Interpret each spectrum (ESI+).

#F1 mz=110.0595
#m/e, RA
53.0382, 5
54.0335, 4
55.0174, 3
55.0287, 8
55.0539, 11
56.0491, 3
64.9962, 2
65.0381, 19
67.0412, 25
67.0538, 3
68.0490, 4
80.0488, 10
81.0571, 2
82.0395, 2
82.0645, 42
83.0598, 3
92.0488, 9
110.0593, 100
Composition C6H8NO+; not identified further. Estimated probability 1.00. Retention time: 121 s.

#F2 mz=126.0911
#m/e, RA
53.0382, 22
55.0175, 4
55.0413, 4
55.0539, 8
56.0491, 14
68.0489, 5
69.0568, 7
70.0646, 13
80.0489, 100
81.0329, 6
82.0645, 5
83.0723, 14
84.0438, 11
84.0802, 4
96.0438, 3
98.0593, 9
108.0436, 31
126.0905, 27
Composition C7H12NO+; not identified further. Estimated probability 0.95. Retention time: 122 s.

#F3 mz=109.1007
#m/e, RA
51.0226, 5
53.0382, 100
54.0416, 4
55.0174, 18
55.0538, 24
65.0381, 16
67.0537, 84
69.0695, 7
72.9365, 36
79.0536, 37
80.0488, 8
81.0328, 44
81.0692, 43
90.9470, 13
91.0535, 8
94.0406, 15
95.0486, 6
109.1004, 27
Composition C8H13+; not identified further. May be an in-source fragment. Estimated probability 1.00. Retention time: 123 s.

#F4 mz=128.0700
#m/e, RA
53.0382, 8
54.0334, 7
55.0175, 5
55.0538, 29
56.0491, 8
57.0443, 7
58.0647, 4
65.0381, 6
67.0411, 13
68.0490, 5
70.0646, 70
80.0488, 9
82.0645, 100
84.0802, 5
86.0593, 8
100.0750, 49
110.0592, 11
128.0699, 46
Composition C6H10NO2+; not identified further. Estimated probability 0.99. Retention time: 124 s.

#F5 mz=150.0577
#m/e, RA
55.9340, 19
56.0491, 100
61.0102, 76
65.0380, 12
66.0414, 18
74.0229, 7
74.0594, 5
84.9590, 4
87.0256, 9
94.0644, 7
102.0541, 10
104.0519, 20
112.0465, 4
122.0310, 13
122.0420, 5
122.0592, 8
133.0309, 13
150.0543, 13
Formula C5H11NO2S, ion [M+H]+. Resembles Methionine (CSCCC(N)C(=O)O) but not peak for peak; possibly an isomer. Retention time: 124 s.

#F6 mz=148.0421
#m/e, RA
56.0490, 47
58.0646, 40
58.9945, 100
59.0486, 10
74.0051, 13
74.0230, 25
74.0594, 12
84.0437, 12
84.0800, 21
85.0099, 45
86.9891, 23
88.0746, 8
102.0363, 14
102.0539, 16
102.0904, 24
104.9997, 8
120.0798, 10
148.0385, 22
Composition C5H10NO2S+; not identified further. Estimated probability 0.99. Retention time: 124 s.

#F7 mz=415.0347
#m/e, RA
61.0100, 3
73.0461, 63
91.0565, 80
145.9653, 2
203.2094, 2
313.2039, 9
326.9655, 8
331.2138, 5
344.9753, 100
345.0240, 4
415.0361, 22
Unassigned. Retention time: 125 s.

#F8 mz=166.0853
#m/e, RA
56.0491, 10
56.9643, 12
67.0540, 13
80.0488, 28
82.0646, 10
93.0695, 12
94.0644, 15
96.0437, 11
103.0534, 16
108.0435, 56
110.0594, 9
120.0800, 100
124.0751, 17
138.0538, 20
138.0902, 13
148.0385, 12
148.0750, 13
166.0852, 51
Composition C9H12NO2+; not identified further. Estimated probability 0.99. Retention time: 125 s.

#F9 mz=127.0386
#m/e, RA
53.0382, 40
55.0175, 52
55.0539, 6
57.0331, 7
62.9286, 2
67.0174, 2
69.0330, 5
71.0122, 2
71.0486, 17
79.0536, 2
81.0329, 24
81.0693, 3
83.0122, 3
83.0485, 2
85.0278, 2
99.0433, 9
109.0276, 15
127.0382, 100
Composition C6H7O3+; not identified further. Estimated probability 0.99. Retention time: 125 s.

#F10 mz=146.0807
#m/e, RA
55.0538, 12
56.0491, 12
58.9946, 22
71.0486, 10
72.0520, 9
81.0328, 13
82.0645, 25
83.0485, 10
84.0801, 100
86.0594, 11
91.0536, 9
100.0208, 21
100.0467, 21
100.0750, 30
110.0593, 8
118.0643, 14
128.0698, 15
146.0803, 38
Ion C6H12NO3+, likely [M+H]+ of C6H11NO3; structure open. Estimated probability 0.76. Retention time: 126 s.

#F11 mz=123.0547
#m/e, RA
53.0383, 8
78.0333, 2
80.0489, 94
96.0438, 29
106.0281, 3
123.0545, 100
Neutral formula C6H6N2O ([M+H]+); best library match Nicotinamide, SMILES NC(=O)c1cccnc1. Retention time: 127 s.

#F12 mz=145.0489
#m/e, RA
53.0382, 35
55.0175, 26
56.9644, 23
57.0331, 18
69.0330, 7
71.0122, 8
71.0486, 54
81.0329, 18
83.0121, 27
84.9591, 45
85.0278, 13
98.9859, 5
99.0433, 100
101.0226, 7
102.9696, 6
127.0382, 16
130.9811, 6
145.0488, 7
Composition C6H9O4+; not identified further. Estimated probability 1.00. Retention time: 128 s.

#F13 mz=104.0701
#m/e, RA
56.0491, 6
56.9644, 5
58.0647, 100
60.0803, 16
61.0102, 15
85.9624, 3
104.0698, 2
Ion C4H10NO2+, likely [M+H]+ of C4H9NO2; structure open. Estimated probability 0.99. Retention time: 128 s.
Chance of each structure for C4H9NO2 [M+H]+: 2-aminobutyric acid, CCC(N)C(=O)O (10%); N-Ethylglycine, CCNCC(=O)O (3%); Dimethylglycine, CN(C)CC(=O)O (3%); none of these (84%)

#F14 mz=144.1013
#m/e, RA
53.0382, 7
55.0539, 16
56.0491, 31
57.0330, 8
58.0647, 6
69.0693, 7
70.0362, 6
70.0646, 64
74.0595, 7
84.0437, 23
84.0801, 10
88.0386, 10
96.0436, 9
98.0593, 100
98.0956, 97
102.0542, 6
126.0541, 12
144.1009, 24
Composition C7H14NO2+; not identified further. Estimated probability 0.99. Retention time: 129 s.

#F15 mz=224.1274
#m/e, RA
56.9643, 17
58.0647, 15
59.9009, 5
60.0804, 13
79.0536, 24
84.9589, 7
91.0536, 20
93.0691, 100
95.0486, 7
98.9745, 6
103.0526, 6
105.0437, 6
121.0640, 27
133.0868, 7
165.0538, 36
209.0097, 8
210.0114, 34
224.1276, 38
Composition C12H18NO3+; not identified further. Estimated probability 1.00. Retention time: 129 s.
Chance of each structure for C12H18NO3 [M]+: tyrosine betaine, C[N+](C)(C)C(Cc1ccc(O)cc1)C(=O)O (10%); C[N+](C)(C)CC(OC(=O)O)c1ccccc1 (in silico) (5%); none of these (85%)

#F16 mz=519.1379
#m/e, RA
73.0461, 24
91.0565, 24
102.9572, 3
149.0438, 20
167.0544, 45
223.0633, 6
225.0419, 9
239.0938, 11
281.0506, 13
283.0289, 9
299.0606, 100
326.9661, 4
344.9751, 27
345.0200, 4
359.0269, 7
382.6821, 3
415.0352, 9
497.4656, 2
No confident match or formula. Retention time: 130 s.

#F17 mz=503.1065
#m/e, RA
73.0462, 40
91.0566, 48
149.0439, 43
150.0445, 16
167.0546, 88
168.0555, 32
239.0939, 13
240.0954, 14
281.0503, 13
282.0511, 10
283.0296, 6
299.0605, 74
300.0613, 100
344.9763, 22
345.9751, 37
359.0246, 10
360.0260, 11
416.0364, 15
Not annotated. Retention time: 130 s.

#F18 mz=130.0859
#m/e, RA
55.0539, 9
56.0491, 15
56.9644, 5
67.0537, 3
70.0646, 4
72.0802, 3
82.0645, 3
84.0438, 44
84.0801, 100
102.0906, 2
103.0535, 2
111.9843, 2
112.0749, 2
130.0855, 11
Composition C6H12NO2+; not identified further. Estimated probability 1.00. Retention time: 131 s.

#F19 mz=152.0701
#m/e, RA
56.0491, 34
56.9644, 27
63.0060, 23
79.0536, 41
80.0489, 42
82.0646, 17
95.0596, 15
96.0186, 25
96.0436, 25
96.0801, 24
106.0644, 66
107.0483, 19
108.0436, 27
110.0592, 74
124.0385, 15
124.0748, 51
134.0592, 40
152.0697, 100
Composition C8H10NO2+; not identified further. Estimated probability 1.00. Retention time: 132 s.

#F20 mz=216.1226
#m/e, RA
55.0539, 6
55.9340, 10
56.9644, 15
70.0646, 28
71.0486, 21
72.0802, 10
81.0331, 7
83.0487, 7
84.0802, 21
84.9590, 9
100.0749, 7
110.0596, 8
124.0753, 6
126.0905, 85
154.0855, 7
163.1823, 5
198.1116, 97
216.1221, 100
Ion C10H18NO4+, likely [M+H]+ of C10H17NO4; structure open. Estimated probability 0.73. Retention time: 132 s.

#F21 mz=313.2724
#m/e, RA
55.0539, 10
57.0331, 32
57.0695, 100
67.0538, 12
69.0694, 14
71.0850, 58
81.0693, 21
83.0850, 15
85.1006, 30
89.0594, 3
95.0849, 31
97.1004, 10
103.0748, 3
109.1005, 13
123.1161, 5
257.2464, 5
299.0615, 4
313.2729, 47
[M+H-H2O]+ of MG 16:0, C19H38O4. Estimated probability 0.92. Retention time: 132 s.

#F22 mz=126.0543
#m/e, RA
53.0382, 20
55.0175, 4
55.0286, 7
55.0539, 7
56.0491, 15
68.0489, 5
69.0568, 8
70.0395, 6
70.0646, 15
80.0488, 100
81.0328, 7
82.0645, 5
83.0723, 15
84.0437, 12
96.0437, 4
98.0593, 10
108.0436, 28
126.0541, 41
Composition C6H8NO2+; not identified further. Estimated probability 1.00. Retention time: 133 s.

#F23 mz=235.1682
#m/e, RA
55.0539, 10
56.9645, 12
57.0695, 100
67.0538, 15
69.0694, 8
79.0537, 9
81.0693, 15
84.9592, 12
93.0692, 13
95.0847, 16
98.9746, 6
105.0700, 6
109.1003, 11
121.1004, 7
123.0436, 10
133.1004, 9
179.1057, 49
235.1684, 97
Composition C15H23O2+; not identified further. Estimated probability 1.00. Retention time: 133 s.

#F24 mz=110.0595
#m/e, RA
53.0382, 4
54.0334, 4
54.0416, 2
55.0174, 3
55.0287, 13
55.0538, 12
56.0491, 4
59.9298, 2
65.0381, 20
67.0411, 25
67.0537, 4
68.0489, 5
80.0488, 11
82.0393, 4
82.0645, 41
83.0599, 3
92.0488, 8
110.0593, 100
Composition C6H8NO+; not identified further. Estimated probability 1.00. Retention time: 133 s.

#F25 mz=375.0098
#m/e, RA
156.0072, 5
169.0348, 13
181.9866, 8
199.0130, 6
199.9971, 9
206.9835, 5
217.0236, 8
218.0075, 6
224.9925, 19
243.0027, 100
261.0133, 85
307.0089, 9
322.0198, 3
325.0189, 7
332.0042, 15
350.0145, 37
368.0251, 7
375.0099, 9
No annotation. Retention time: 135 s.

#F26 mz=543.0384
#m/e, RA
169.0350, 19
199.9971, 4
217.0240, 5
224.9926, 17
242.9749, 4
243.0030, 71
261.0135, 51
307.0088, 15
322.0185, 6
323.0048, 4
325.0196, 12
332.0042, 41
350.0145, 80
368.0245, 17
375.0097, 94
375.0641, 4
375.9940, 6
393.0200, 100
Not annotated. Retention time: 135 s.

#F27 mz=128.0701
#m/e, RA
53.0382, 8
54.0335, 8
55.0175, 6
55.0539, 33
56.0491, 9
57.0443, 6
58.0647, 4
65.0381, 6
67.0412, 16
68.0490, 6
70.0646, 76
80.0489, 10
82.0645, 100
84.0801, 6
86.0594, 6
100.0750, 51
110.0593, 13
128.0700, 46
Composition C6H10NO2+; not identified further. Estimated probability 0.99. Retention time: 136 s.

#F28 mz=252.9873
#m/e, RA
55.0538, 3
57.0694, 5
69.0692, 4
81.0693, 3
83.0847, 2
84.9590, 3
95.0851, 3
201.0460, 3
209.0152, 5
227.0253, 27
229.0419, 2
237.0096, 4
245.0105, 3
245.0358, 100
Unknown. Retention time: 136 s.

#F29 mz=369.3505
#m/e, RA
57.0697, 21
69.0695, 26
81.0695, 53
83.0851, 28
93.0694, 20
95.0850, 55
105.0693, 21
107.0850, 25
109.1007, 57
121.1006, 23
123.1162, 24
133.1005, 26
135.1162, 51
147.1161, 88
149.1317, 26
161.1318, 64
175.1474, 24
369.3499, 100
Composition C27H45+; not identified further. Likely class: Steroids and steroid derivatives. Estimated probability 1.00. Retention time: 136 s.

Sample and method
Organism or sample type: Homo sapiens
Instrument: Orbitrap Fusion Lumos
Extract: cold ethanol protein precipitation
Material: plasma (NIST RM 8231 suite)
Method: C18 HSS T3, positive mode
Group: suite 2 material C
Study: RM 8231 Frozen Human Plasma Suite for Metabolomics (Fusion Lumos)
